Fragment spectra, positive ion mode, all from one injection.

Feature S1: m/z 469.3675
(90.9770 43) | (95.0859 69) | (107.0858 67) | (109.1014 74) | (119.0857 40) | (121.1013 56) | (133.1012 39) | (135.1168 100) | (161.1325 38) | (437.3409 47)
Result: The ion is C31H49O3+. (p = 1.00). RT = 13.6 min.
Annotated peaks: 437.3409 C30H45O2+ | 119.0857 C9H11+ | 109.1014 C8H13+ | 107.0858 C8H11+ | 95.0859 C7H11+

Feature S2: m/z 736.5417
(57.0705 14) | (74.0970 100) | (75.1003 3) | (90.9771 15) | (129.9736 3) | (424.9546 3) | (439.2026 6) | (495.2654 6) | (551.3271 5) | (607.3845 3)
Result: Not annotated. RT = 13.7 min

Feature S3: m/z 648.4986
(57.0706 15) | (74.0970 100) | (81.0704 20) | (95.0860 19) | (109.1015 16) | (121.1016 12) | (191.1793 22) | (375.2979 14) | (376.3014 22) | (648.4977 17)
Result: The ion is C42H66NO4+. (p = 0.94). RT = 13.6 min.
Annotated peaks: 648.4977 C42H66NO4+ precursor | 191.1793 C14H23+ | 109.1015 C8H13+ | 95.0860 C7H11+ | 81.0704 C6H9+ | 57.0706 C4H9+

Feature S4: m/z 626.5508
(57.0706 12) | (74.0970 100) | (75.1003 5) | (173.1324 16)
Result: Unknown. RT = 13.5 min

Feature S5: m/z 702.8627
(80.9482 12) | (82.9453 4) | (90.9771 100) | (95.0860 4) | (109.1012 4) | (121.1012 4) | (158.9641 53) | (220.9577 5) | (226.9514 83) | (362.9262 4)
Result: Not annotated. RT = 13.6 min

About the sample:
Source given for the study: environmental samples
Acquired on: Q Exactive HF
Preparation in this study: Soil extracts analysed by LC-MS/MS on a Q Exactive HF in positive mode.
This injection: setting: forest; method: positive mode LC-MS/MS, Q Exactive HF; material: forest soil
Dataset: Tuebingen Forest Soil Meta-Metabolome
Tags: Soil, Meta-Metabolome
